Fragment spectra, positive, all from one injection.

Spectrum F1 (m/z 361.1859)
strong (>30%): 215.1276 [C11H19O4+]
medium (5-30%): 101.0600 [C5H9O2+] 111.0443 [C6H7O2+] 129.0546 [C6H9O3+] 147.0651 [C6H11O4+] 216.1309
Result: C17H29O8+; most likely C17H28O8 as [M+H]+. No structure assigned. Confidence 0.97. Retention time: 224 s.
Candidates for C17H28O8 [M+H]+, with the chance of each: CC(C)(COC(=O)CCCCC(=O)O)COC(=O)CCCCC(=O)O 46% | 6-[5-(5-carboxypentanoyloxy)pentoxy]-6-oxohexanoic acid, O=C(O)CCCCC(=O)OCCCCCOC(=O)CCCCC(=O)O 10% | 6-[3-(5-carboxypentanoyloxy)pentoxy]-6-oxohexanoic acid, CCC(CCOC(=O)CCCCC(=O)O)OC(=O)CCCCC(=O)O 9% | 6-[2-(5-carboxypentanoyloxy)pentoxy]-6-oxohexanoic acid, CCCC(COC(=O)CCCCC(=O)O)OC(=O)CCCCC(=O)O 5% | 6-[4-(5-carboxypentanoyloxy)pentoxy]-6-oxohexanoic acid, CC(CCCOC(=O)CCCCC(=O)O)OC(=O)CCCCC(=O)O 4% | other 26%

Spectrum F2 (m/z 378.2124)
strong (>30%): 215.1276 [C11H19O4+]
medium (5-30%): 101.0600 [C5H9O2+] 111.0443 [C6H7O2+] 129.0546 [C6H9O3+] 147.0650 [C6H11O4+] 216.1309
Result: C17H32NO8+; most likely C17H28O8 as [M+NH4]+. No structure assigned. Class: Carboxylic acids and derivatives. Confidence 0.99. Retention time: 224 s.
Candidates for C17H28O8 [M+NH4]+, with the chance of each: CC(C)(COC(=O)CCCCC(=O)O)COC(=O)CCCCC(=O)O 48% | 6-[5-(5-carboxypentanoyloxy)pentoxy]-6-oxohexanoic acid, O=C(O)CCCCC(=O)OCCCCCOC(=O)CCCCC(=O)O 11% | 6-[3-(5-carboxypentanoyloxy)pentoxy]-6-oxohexanoic acid, CCC(CCOC(=O)CCCCC(=O)O)OC(=O)CCCCC(=O)O 6% | 6-[4-(5-carboxypentanoyloxy)pentoxy]-6-oxohexanoic acid, CC(CCCOC(=O)CCCCC(=O)O)OC(=O)CCCCC(=O)O 5% | 6-[2-(5-carboxypentanoyloxy)pentoxy]-6-oxohexanoic acid, CCCC(COC(=O)CCCCC(=O)O)OC(=O)CCCCC(=O)O 4% | other 26%

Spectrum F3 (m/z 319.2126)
strong (>30%): 101.0601 [C5H9O2+] 111.0443 [C6H7O2+] 129.0547 [C6H9O3+] 147.0651 [C6H11O4+] 215.1276 [C11H19O4+] 301.2007 [C16H29O5+]
medium (5-30%): 83.0497 [C5H7O+] 112.0477 130.0580 179.1065 197.1171 216.1312 302.2042
weak (<5%): 148.0684
Result: C16H31O6+; most likely C16H30O6 as [M+H]+. No structure assigned. Class: Fatty Acyls. Confidence 0.98. Retention time: 227 s.
Candidates for C16H30O6 [M+H]+, with the chance of each: bis(3-hydroxy-2,2-dimethylpropyl) hexanedioate, CC(C)(CO)COC(=O)CCCCC(=O)OCC(C)(C)CO 21% | bis(5-hydroxypentyl) hexanedioate, O=C(CCCCC(=O)OCCCCCO)OCCCCCO 5% | other 74%

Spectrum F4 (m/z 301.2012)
strong (>30%): 111.0443 [C6H7O2+] 129.0547 [C6H9O3+] 137.0597 [C8H9O2+] 301.2003 [C16H29O5+ (precursor)]
medium (5-30%): 81.0704 [C6H9+] 83.0497 [C5H7O+] 86.0242 93.0704 [C7H9+] 95.0858 [C7H11+] 101.0601 [C5H9O2+] 107.0860 [C8H11+] 123.1171 [C9H15+] 132.0291 147.0651 [C6H11O4+] 179.1063 183.1743 [C12H23O+] 197.1170 [C11H17O3+] 213.0913 215.1309 241.0859 261.1096
weak (<5%): 181.0672
Result: The ion is C16H29O5+. Confidence 0.97. Retention time: 227 s.

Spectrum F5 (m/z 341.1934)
strong (>30%): 215.1276 [C11H19O4+] 341.1931 [C16H30NaO6+ (precursor)]
medium (5-30%): 81.0704 [C6H9+] 83.0496 [C5H7O+] 83.0861 [C6H11+] 93.0703 [C7H9+] 95.0859 [C7H11+] 99.0444 [C5H7O2+] 101.0600 [C5H9O2+] 105.0705 [C8H9+] 107.0858 [C8H11+] 109.0650 [C7H9O+] 109.1015 [C8H13+] 111.0443 [C6H7O2+] 119.0856 [C9H11+] 125.0964 [C8H13O+] 129.0548 [C6H9O3+] 135.0804 [C9H11O+] 137.0597 [C8H9O2+] 147.0668 163.0755 [C10H11O2+] 181.0493
Result: C16H30NaO6+; most likely C16H30O6 as [M+Na]+. No structure assigned. Class: Fatty Acyls. This ion alone may not settle the call. Confidence 0.93. Retention time: 228 s.

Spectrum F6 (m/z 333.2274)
strong (>30%): 83.0861 [C6H11+] 101.0601 [C5H9O2+] 111.0443 [C6H7O2+] 129.0547 [C6H9O3+] 147.0651 [C6H11O4+] 211.1327 215.1276 [C11H19O4+] 315.2163 [C17H31O5+]
medium (5-30%): 83.0496 [C5H7O+] 84.0894 101.0964 [C6H13O+] 112.0476 130.0580 137.0597 [C8H9O2+] 141.0909 [C8H13O2+] 148.0684 167.0701 [C9H11O3+] 212.1361 216.1309 229.1432 [C12H21O4+] 316.2198
weak (<5%): 193.1222
Result: C17H33O6+; most likely C17H32O6 as [M+H]+. No structure assigned. Class: Fatty Acyls. Confidence 0.99. Retention time: 232 s.

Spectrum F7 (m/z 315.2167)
strong (>30%): 83.0861 [C6H11+] 101.0601 [C5H9O2+] 111.0444 [C6H7O2+] 129.0547 [C6H9O3+] 147.0652 [C6H11O4+] 315.2163 [C17H31O5+ (precursor)]
medium (5-30%): 81.0705 [C6H9+] 83.0497 [C5H7O+] 95.0859 [C7H11+] 101.0965 [C6H13O+] 141.0910 [C8H13O2+] 149.0598 [C9H9O2+] 211.1325 [C12H19O3+] 212.2008 229.1430 [C12H21O4+]
weak (<5%): 109.0650 [C7H9O+] 112.0477 130.0580 146.0452 179.1069 197.1169 [C11H17O3+] 283.0963
Result: The ion is C17H31O5+. Class: Fatty Acyls. Confidence 0.95. Retention time: 232 s.

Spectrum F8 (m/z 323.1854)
strong (>30%): 81.0705 [C6H9+] 93.0704 [C7H9+] 95.0860 [C7H11+] 99.0444 [C5H7O2+] 107.0859 [C8H11+] 109.0653 [C7H9O+] 119.0856 [C9H11+] 123.0806 [C8H11O+] 125.0963 [C8H13O+] 135.0805 [C9H11O+] 137.0961 [C9H13O+] 149.0960 [C10H13O+] 153.0914 [C9H13O2+] 161.0962 [C11H13O+] 259.1696 [C17H23O2+] 277.1794 [C17H25O3+] 287.1637 [C18H23O3+] 305.1747 [C18H25O4+]
medium (5-30%): 95.0495 [C6H7O+] 97.0652 [C6H9O+] 109.1016 [C8H13+] 133.1013
Result: The ion is C18H27O5+. Confidence 0.98. Retention time: 239 s.

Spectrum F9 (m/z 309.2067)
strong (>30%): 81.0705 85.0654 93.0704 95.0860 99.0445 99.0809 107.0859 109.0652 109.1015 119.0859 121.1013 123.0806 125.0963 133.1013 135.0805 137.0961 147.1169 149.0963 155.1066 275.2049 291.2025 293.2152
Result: No annotation. Retention time: 242 s.

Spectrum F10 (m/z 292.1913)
strong (>30%): 190.0862 [C11H12NO2+] 232.1331 [C14H18NO2+] 274.1799 [C17H24NO2+]
medium (5-30%): 81.0704 [C6H9+] 90.0556 [C3H8NO2+] 93.0703 [C7H9+] 95.0495 [C6H7O+] 95.0860 [C7H11+] 99.0446 [C5H7O2+] 107.0859 [C8H11+] 121.1013 [C9H13+] 123.0807 [C8H11O+] 136.1121 [C9H14N+] 149.0961 [C10H13O+] 151.1118 [C10H15O+] 162.0912 [C10H12NO+] 163.1119 [C11H15O+] 191.0900 204.1381 [C13H18NO+] 233.1396 246.1852 [C16H24NO+] 275.2090
Result: C17H26NO3+; most likely C17H25NO3 as [M+H]+. No structure assigned. Confidence 0.97. Retention time: 243 s.
Candidates for C17H25NO3 [M+H]+, with the chance of each: 5-[2,6-di(propan-2-yl)anilino]-5-oxopentanoic acid, CC(C)c1cccc(C(C)C)c1NC(=O)CCCC(=O)O 21% | 5-[2,4-di(propan-2-yl)anilino]-5-oxopentanoic acid, CC(C)c1ccc(NC(=O)CCCC(=O)O)c(C(C)C)c1 8% | other 71%

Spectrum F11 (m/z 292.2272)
strong (>30%): 94.0655 [C6H8N+] 136.1121 [C9H14N+] 190.1225 [C12H16NO+] 232.1693 [C15H22NO+] 250.1800 [C15H24NO2+] 274.2161 [C18H28NO+] 292.2267 [C18H30NO2+ (precursor)]
medium (5-30%): 93.0704 [C7H9+] 95.0496 [C6H7O+] 95.0860 [C7H11+] 97.0653 [C6H9O+] 107.0859 [C8H11+] 109.1015 [C8H13+] 120.0445 [C7H6NO+] 123.0806 [C8H11O+] 127.1118 [C8H15O+] 137.1154 151.1117 [C10H15O+] 178.1588 [C12H20N+] 191.1259 233.1726 275.1999 [C18H27O2+]
Result: C18H30NO2+; most likely C18H29NO2 as [M+H]+. No structure assigned. Confidence 0.95. Retention time: 249 s.
Candidates for C18H29NO2 [M+H]+, with the chance of each: CC(C)c1cccc(C(C)C)c1NC(=O)CCCCCO (in silico) 13% | CC(C)c1ccc(NC(=O)CCCCCCCCO)cc1 (in silico) 4% | other 83%

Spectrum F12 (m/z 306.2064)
strong (>30%): 218.1537 [C14H20NO+] 246.1486 [C15H20NO2+] 260.2007 [C17H26NO+] 288.1954 [C18H26NO2+]
medium (5-30%): 81.0704 [C6H9+] 83.0497 [C5H7O+] 95.0859 [C7H11+] 111.0443 [C6H7O2+] 136.1120 [C9H14N+] 162.0912 [C10H12NO+] 176.1068 [C11H14NO+] 178.1588 [C12H20N+] 186.0913 191.1063 [C12H15O2+] 204.1015 [C12H14NO2+] 204.1379 [C13H18NO+] 219.1569 228.1381 [C15H18NO+] 247.1512 261.2071 289.2026 306.2059 [C18H28NO3+ (precursor)]
Result: C18H28NO3+; most likely C18H27NO3 as [M+H]+. No structure assigned. Confidence 0.96. Retention time: 249 s.
Candidates for C18H27NO3 [M+H]+, with the chance of each: 6-[2,6-di(propan-2-yl)anilino]-6-oxohexanoic acid, CC(C)c1cccc(C(C)C)c1NC(=O)CCCCC(=O)O 44% | 6-[2,4-di(propan-2-yl)anilino]-6-oxohexanoic acid, CC(C)c1ccc(NC(=O)CCCCC(=O)O)c(C(C)C)c1 6% | other 50%

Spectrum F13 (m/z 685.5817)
strong (>30%): 240.2318 [C15H30NO+]
medium (5-30%): 241.2351 343.2949 [C19H39N2O3+]
Result: The ion is C38H77N4O6+. Confidence 0.97. Retention time: 258 s.
Candidates for C19H38N2O3 [2M+H]+, with the chance of each: Lauramidopropyl betaine, CCCCCCCCCCCC(=O)NCCC[N+](C)(C)CC(=O)[O-] 30% | other 70%

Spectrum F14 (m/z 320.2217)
strong (>30%): 260.1643 [C16H22NO2+] 302.2112 [C19H28NO2+]
medium (5-30%): 95.0859 [C7H11+] 125.0598 [C7H9O2+] 136.1121 [C9H14N+] 155.1066 [C9H15O2+] 162.0913 [C10H12NO+] 178.1589 [C12H20N+] 190.1226 [C12H16NO+] 200.1069 204.1382 [C13H18NO+] 232.1694 [C15H22NO+] 242.1537 [C16H20NO+] 261.1678 274.2163 [C18H28NO+] 303.2148 320.2218 [C19H30NO3+ (precursor)]
weak (<5%): 136.0756 [C8H10NO+] 143.0703 [C7H11O3+] 218.1175 [C13H16NO2+]
Result: C19H30NO3+; most likely C19H29NO3 as [M+H]+. No structure assigned. Confidence 0.99. Retention time: 262 s.

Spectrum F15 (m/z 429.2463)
strong (>30%): 101.0601 [C5H9O2+] 111.0444 [C6H7O2+] 129.0547 [C6H9O3+] 147.0652 [C6H11O4+] 215.1277 [C11H19O4+] 429.2480 [C22H37O8+ (precursor)]
medium (5-30%): 81.0705 [C6H9+] 83.0497 [C5H7O+] 93.0703 [C7H9+] 107.0858 [C8H11+] 112.0477 119.0857 [C9H11+] 125.0962 [C8H13O+] 133.0649 [C9H9O+] 133.1012 151.1119 [C10H15O+] 179.1066 [C11H15O2+] 197.1171 [C11H17O3+] 216.1311 283.1902 [C16H27O4+]
weak (<5%): 130.0581 135.0807 [C9H11O+]
Result: The ion is C22H37O8+. Confidence 0.99. Retention time: 265 s.

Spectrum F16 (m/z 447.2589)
strong (>30%): 111.0443 [C6H7O2+] 129.0547 [C6H9O3+] 215.1276 [C11H19O4+] 429.2480 [C22H37O8+]
medium (5-30%): 83.0497 [C5H7O+] 101.0601 [C5H9O2+] 147.0651 [C6H11O4+] 197.1170 [C11H17O3+] 216.1310 301.2005 [C16H29O5+] 430.2512
weak (<5%): 133.0647 [C9H9O+]
Result: C22H39O9+; most likely C22H38O9 as [M+H]+. No structure assigned. Class: Carboxylic acids and derivatives. Confidence 0.95. Retention time: 266 s.

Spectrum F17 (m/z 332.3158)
strong (>30%): 332.3156 [C19H42NO3+ (precursor)]
medium (5-30%): 102.0917 [C5H12NO+] 164.1280 [C7H18NO3+]
weak (<5%): 81.0704 [C6H9+] 95.0859 [C7H11+] 103.0950 125.0964 [C8H13O+] 146.1174 [C7H16NO2+] 189.1120 226.2527 [C15H32N+] 244.2632 [C15H34NO+] 245.2671 288.2899 [C17H38NO2+]
Result: C19H42NO3+; most likely C19H42NO3 as [M]+. No structure assigned. Class: Organonitrogen compounds. Confidence 0.95. Retention time: 268 s.
Candidates for C19H42NO3 [M]+, with the chance of each: CCCCCCCCCCCC[N+](C)(CCO)CCOCCO (in silico) 19% | dodecyl-bis(2-hydroxyethyl)-(3-hydroxypropyl)azanium, CCCCCCCCCCCC[N+](CCO)(CCO)CCCO 4% | other 77%

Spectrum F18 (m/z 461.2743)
strong (>30%): 83.0861 [C6H11+] 101.0600 [C5H9O2+] 111.0443 [C6H7O2+] 129.0547 [C6H9O3+] 147.0651 [C6H11O4+] 215.1276 [C11H19O4+] 443.2636 [C23H39O8+]
medium (5-30%): 83.0497 [C5H7O+] 130.0580 141.0909 [C8H13O2+] 179.1066 [C11H15O2+] 197.1171 [C11H17O3+] 211.1327 [C12H19O3+] 216.1310 229.1432 [C12H21O4+] 315.2162 [C17H31O5+] 316.2195 444.2668
weak (<5%): 112.0476
Result: C23H41O9+; most likely C23H40O9 as [M+H]+. No structure assigned. Confidence 0.86. Retention time: 269 s.

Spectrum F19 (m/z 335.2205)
strong (>30%): 335.2190 [C20H31O4+ (precursor)]
medium (5-30%): 81.0705 [C6H9+] 93.0705 [C7H9+] 95.0860 [C7H11+] 107.0859 [C8H11+] 125.0963 [C8H13O+] 317.2158
weak (<5%): 85.0653 [C5H9O+] 97.1026 99.0444 [C5H7O2+] 99.0809 105.0702 [C8H9+] 109.0662 109.1014 [C8H13+] 119.0857 [C9H11+] 121.1014 [C9H13+] 123.0808 [C8H11O+] 133.1014 135.1167 [C10H15+] 149.0963 [C10H13O+] 167.1070 [C10H15O2+] 260.1644
Result: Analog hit: FA 18:3;O2 | [M+H-H2O]+ | delta +42.0106 | +C2H2O. 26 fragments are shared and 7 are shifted. Ion formula C20H31O4+. The link is tentative. Retention time: 272 s.

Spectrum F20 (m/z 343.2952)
strong (>30%): 240.2321 [C15H30NO+]
medium (5-30%): 95.0860 [C7H11+] 115.0757 [C6H11O2+] 241.2354
Result: The ion is C19H39N2O3+. Class: Carboxylic acids and derivatives. Confidence 1.00. Retention time: 276 s.

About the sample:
Instrument: Q Exactive
Study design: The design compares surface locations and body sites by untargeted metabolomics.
Sample: run type: blank
Dataset: MS Human habitat Group 3
Accession: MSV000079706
